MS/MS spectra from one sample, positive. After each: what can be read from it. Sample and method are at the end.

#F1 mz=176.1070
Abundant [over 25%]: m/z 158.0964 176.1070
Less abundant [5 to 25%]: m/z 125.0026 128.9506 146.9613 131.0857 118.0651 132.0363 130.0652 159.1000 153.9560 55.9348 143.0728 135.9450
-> Composition C11H14NO+; not identified further. It comes off at 241 s.

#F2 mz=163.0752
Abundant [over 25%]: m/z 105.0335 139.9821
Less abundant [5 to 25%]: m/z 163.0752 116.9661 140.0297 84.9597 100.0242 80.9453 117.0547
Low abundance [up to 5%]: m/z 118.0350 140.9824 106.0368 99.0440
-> Composition C10H11O2+; not identified further. May be an in-source fragment. It comes off at 255 s.

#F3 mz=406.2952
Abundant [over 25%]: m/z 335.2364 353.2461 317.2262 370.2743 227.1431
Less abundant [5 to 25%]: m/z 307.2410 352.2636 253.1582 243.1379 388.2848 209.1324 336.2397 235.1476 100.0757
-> Composition C24H40NO4+; not identified further. Likely class: Steroids and steroid derivatives. It comes off at 253 s.

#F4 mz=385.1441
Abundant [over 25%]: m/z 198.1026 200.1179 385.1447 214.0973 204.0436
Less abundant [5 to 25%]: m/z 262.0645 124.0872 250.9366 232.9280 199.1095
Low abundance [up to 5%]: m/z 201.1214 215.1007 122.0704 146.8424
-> Ion C18H21N6O2S+, likely [M+H]+ of C18H20N6O2S; structure open. Likely class: Benzene and substituted derivatives. It comes off at 250 s.
Candidates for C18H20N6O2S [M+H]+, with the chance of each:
  Cc1cc(C)nc(Nc2ccc(S(=O)(=O)Nc3nc(C)cc(C)n3)cc2)n1 (in silico): 0.23
  other: 0.77

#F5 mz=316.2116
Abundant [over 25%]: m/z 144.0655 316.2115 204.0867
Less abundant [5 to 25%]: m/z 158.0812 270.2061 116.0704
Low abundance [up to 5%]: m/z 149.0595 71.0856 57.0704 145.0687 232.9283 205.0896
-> Ion C16H30NO5+, likely [M+H]+ of C16H29NO5; structure open. Likely class: Carboxylic acids and derivatives. It comes off at 243 s.

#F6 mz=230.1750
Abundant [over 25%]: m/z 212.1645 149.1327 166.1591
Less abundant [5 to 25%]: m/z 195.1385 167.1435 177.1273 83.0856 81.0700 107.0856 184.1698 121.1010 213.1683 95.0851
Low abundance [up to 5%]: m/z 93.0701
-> Ion C12H24NO3+, likely [M+H]+ of C12H23NO3; structure open. Likely class: Fatty Acyls. It comes off at 237 s.
Candidates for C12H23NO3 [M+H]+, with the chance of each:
  12-amino-12-oxododecanoic acid, NC(=O)CCCCCCCCCCC(=O)O (in silico): 0.21
  other: 0.79

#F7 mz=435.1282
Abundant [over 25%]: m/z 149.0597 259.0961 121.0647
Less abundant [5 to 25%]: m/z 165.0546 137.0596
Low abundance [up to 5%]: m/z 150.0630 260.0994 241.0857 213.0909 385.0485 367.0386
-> Composition C21H23O10+; not identified further. It comes off at 218 s.

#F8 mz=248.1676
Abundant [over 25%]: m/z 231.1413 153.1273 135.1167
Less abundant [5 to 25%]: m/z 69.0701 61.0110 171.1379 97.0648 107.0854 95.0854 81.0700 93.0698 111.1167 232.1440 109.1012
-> Composition C12H26NO2S+; not identified further. It comes off at 248 s.

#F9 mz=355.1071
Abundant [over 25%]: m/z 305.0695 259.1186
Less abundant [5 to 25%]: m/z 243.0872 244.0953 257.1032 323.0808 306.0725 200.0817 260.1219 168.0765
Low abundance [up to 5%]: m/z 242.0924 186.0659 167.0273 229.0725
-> Ion C14H19N4O5S+, likely [M+H]+ of C14H18N4O5S; structure open. It comes off at 246 s.

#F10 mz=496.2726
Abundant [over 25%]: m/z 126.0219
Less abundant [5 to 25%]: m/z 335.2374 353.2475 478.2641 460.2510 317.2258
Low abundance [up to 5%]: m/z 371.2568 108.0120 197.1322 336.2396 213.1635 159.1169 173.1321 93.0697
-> Composition C26H42NO6S+; not identified further. Likely class: Steroids and steroid derivatives. It comes off at 231 s.

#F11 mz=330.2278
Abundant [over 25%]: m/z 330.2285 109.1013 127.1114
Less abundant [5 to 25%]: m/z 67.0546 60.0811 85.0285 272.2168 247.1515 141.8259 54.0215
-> Composition C17H32NO5+; not identified further. It comes off at 211 s.

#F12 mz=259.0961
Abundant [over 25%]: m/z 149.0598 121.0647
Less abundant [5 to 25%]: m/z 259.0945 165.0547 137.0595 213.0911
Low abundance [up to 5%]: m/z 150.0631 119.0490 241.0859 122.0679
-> Composition C15H15O4+; not identified further. Likely class: Stilbenes. It comes off at 219 s.

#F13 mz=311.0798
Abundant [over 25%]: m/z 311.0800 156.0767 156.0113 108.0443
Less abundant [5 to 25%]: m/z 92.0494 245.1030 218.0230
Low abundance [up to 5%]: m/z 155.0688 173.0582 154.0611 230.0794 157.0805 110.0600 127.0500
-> C12H14N4O4S, seen as [M+H]+. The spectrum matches Sulfadimethoxine, COc1cc(NS(=O)(=O)c2ccc(N)cc2)nc(OC)n1 (MSI level 2). Could also be Sulfadoxine (COc1ncnc(NS(=O)(=O)c2ccc(N)cc2)c1OC). Compound class: Benzene and substituted derivatives. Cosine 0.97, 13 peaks. It comes off at 217 s.

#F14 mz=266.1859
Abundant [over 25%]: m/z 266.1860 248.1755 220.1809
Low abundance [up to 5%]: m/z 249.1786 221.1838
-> Ion C14H24N3O2+, likely [M+H]+ of C14H23N3O2; structure open. It comes off at 218 s.

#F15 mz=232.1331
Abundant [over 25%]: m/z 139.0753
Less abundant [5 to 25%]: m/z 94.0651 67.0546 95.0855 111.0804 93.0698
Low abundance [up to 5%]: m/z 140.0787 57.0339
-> Level 3: related to the [M+H]+ ion of Methfuroxam, Cc1oc(C)c(C(=O)Nc2ccccc2)c1C, with +H2 (+2.0157 Da). (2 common, 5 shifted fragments) Formula C14H17NO2, [M+H]+. Most simply two more hydrogens (a reduced form), position undetermined. Treat the relationship as a lead only. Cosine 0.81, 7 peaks. It comes off at 255 s.

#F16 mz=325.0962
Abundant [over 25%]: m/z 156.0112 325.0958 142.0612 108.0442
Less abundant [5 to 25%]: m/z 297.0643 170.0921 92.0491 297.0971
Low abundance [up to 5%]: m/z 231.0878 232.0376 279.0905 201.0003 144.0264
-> Ion C13H17N4O4S+, likely [M+H]+ of C13H16N4O4S; structure open. Likely class: Benzene and substituted derivatives. It comes off at 245 s.
Candidates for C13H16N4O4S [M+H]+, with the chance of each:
  CCOc1nc(NS(=O)(=O)c2ccc(N)cc2)cc(OC)n1 (in silico): 0.09
  CCOc1cc(NS(=O)(=O)c2ccc(N)cc2)nc(OC)n1 (in silico): 0.05
  CCOc1cc(OC)nc(NS(=O)(=O)c2ccc(N)cc2)n1 (in silico): 0.03
  other: 0.83

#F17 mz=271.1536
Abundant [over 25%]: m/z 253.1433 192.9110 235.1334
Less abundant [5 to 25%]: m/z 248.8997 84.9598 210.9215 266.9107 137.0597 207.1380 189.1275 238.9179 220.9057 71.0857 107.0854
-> Ion C14H23O5+, likely [M+H]+ of C14H22O5; structure open. It comes off at 212 s.

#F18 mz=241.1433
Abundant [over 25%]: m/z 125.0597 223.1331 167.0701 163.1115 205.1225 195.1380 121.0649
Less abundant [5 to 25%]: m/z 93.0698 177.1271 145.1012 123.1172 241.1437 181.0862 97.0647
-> Ion C13H21O4+, likely [M+H]+ of C13H20O4; structure open. It comes off at 244 s.

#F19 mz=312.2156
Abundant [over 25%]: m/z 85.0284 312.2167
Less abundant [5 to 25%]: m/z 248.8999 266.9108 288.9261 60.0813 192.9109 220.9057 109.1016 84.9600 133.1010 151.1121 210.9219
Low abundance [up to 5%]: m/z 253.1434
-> Level 3: CAR 10:2 | C17H29NO4 | [M+H]+. Double-bond position and branching are not determined. It comes off at 242 s.

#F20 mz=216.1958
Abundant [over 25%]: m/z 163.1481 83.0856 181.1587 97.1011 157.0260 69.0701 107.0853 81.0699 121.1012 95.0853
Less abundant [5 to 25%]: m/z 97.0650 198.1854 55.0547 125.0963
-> Composition C12H26NO2+; not identified further. Likely class: Fatty Acyls. It comes off at 242 s.

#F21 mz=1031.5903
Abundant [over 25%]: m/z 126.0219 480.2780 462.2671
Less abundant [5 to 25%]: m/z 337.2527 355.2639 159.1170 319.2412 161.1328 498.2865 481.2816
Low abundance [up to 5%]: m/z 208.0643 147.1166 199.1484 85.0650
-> Composition C52H91N2O14S2+; not identified further. Likely class: Steroids and steroid derivatives. It comes off at 227 s.
Candidates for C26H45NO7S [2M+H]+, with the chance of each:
  taurohyocholic acid, CC(CCC(=O)NCCS(=O)(=O)O)C1CCC2C3C(O)C(O)C4CC(O)CCC4(C)C3CCC12C: 0.30
  other: 0.70

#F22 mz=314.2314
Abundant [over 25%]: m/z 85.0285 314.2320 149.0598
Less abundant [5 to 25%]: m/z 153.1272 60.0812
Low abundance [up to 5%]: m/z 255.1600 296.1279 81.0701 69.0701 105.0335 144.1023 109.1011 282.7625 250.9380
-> Lipid: CAR 10:1 (C17H31NO4, [M+H]+). It comes off at 249 s.

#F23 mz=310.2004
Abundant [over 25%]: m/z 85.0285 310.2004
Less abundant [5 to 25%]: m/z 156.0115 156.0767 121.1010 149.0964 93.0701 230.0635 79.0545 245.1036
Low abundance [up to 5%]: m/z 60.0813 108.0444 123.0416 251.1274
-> [M+H]+ of CAR 10:3, C17H27NO4 (rule-based lipid annotation). Double-bond position and branching are not determined. It comes off at 232 s.

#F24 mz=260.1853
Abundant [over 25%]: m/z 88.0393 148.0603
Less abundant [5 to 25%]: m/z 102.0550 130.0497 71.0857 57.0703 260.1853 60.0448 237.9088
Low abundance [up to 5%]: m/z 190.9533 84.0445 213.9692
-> Composition C13H26NO4+; not identified further. Likely class: Carboxylic acids and derivatives. It comes off at 245 s.

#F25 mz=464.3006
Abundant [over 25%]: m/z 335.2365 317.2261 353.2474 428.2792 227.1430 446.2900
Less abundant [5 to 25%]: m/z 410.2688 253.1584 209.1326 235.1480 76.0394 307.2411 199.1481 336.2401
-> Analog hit: glycocholic acid | CC(CCC(=O)NCC(=O)O)C1CCC2C3C(O)CC4CC(O)CCC4(C)C3CC(O)C12C | [M+H]+ | delta -2.0157 | -H2. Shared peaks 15, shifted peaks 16. Ion C26H42NO6+, neutral C26H41NO6. The scaffold is a hypothesis. It comes off at 253 s.

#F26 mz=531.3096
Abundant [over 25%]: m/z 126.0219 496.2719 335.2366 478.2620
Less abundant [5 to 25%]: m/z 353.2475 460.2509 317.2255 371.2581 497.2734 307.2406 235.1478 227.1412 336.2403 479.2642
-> Level 3: related to the [M+NH4]+ ion of a known compound, CC(CCC(=O)O)C1CCC2C3C(O)CC4CC(NCCS(=O)(=O)O)CCC4(C)C3CC(O)C12C, with -H2 (-2.0157 Da). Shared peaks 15, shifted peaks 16. So [M+NH4]+ of C26H43NO7S. Treat the relationship as a lead only. It comes off at 231 s.

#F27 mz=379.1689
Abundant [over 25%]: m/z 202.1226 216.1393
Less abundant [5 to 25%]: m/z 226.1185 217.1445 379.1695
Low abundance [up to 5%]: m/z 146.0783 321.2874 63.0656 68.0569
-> Unassigned. It comes off at 212 s.

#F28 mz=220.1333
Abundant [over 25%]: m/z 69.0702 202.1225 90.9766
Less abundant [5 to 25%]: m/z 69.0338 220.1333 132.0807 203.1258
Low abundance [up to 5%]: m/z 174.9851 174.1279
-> Ion C13H18NO2+, likely [M+H]+ of C13H17NO2; structure open. It comes off at 232 s.

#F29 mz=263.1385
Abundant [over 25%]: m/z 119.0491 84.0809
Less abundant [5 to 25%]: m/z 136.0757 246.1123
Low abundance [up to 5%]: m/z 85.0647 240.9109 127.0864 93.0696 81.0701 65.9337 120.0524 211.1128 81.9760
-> Precursor ion composition C14H19N2O3+; no structure assigned. It comes off at 238 s.

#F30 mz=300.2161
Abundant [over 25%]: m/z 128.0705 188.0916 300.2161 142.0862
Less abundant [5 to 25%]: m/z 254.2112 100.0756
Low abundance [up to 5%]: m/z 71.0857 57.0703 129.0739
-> Ion C16H30NO4+, likely [M+H]+ of C16H29NO4; structure open. Likely class: Carboxylic acids and derivatives. It comes off at 254 s.
Candidates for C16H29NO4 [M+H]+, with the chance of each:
  4-(2-ethylhexoxy)-4-oxo-2-pyrrolidin-1-ylbutanoic acid, CCCCC(CC)COC(=O)CC(C(=O)O)N1CCCC1: 0.22
  CCCCC(CC)COC(=O)CCN1CCCC1C(=O)O (in silico): 0.08
  other: 0.70
